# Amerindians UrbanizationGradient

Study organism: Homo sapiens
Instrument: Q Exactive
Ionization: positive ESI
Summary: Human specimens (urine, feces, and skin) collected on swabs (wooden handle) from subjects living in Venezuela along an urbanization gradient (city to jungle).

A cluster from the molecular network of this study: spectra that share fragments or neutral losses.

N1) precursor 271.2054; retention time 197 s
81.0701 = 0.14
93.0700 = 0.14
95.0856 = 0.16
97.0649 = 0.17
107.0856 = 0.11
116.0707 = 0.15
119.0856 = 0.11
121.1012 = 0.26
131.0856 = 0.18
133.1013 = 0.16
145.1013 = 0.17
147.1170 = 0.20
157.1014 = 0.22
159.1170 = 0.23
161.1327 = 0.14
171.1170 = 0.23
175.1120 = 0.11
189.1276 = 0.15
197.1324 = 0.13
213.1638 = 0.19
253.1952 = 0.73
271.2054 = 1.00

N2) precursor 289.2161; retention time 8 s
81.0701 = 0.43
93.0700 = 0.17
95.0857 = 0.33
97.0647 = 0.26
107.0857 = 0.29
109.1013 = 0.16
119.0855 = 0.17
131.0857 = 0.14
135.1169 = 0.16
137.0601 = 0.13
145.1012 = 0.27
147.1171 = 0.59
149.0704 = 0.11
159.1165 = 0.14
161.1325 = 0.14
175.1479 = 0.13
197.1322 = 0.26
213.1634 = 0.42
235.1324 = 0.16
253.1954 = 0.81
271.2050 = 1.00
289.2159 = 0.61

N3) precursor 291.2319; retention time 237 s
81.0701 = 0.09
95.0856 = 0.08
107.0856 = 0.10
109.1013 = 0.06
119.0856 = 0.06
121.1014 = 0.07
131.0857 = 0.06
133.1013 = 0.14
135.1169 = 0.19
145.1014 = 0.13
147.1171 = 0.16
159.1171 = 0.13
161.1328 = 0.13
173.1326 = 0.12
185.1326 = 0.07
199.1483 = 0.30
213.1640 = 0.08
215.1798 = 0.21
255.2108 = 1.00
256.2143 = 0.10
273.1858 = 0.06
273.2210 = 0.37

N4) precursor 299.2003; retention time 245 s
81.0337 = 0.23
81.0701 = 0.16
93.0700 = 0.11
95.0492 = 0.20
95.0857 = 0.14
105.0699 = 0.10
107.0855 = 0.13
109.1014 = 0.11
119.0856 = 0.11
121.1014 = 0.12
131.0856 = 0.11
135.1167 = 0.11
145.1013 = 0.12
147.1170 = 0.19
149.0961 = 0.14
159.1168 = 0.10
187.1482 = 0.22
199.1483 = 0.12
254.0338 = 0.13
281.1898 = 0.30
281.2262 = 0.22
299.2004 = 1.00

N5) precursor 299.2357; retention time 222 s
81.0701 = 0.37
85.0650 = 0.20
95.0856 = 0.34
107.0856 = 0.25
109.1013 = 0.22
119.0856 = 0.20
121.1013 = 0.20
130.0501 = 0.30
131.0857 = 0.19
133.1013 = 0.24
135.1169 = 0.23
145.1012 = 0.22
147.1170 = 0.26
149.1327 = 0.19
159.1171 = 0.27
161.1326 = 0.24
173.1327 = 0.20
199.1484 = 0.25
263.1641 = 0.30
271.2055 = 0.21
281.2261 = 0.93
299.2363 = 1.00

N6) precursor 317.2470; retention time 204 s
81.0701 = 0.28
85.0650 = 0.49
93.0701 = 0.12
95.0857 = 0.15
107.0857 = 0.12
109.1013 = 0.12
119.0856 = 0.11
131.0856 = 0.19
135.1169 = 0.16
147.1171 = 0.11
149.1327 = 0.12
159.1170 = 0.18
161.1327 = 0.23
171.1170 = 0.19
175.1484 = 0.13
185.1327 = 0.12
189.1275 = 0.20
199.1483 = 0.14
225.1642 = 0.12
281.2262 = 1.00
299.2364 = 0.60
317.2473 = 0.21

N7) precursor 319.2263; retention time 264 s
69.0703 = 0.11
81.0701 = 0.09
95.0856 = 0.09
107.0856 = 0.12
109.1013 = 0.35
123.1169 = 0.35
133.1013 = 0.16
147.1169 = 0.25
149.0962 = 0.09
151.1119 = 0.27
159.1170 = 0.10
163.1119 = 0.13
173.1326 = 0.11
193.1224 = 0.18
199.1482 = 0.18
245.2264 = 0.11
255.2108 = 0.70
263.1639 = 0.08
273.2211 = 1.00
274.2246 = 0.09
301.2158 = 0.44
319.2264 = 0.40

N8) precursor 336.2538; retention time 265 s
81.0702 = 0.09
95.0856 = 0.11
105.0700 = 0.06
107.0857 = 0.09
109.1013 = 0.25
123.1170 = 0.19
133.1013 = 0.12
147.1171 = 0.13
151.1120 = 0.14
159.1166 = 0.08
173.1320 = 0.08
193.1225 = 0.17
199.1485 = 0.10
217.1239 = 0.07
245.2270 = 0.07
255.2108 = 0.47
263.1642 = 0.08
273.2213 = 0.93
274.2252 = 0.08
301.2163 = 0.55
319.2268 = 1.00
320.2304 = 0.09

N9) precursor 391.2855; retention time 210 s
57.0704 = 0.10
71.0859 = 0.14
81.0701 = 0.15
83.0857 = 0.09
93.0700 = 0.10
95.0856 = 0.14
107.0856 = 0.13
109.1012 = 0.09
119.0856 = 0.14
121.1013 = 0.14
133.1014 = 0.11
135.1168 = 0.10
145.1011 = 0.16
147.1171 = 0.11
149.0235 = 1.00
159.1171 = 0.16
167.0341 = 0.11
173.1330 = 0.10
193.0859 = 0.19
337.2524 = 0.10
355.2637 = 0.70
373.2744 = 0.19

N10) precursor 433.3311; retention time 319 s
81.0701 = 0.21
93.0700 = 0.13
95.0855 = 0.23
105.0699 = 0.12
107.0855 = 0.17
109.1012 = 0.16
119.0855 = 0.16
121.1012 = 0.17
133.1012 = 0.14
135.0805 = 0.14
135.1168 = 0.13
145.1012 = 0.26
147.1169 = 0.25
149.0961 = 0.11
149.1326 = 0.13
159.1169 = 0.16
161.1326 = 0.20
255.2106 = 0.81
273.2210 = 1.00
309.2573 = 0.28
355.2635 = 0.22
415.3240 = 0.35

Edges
N6 vs N5: delta m/z 18.0113, +H2O
N6 vs N3: delta m/z 26.0151, +C2H2
N6 vs N4: delta m/z 18.0467, +CH6
N5 vs N1: delta m/z 28.0303, +C2H4
N10 vs N3: delta m/z 142.0991, +C8H14O2
N3 vs N2: delta m/z 2.0158, +H2
N7 vs N3: delta m/z 27.9944, +CO
N9 vs N3: delta m/z 100.0535, +C5H8O2
N8 vs N7: delta m/z 17.0275, +H3N

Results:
N6: Formula C21H32O2, ion [M+H]+. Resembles pregnenolone (CC(=O)C1CCC2C3CC=C4CC(O)CCC4(C)C3CCC12C) but not peak for peak; possibly an isomer. (Steroids and steroid derivatives)
N5: The ion is C21H31O+.
N3: The ion is C19H31O2+. Class: Steroids and steroid derivatives.
N4: The ion is C20H27O2+. Possibly formed in the source.
N1: The ion is C19H27O+. Class: Steroids and steroid derivatives.
N10: The ion is C27H45O4+.
N2: Peaks explained: 271.2050 C19H27O+, 253.1954 C19H25+, 147.1171 C11H15+. C19H29O2+; most likely C19H28O2 as [M+H]+. No structure assigned. Class: Steroids and steroid derivatives.
N7: The ion is C20H31O3+. Class: Prenol lipids.
N9: The ion is C24H39O4+. Class: Steroids and steroid derivatives.
N8: The ion is C20H34NO3+. Class: Prenol lipids.
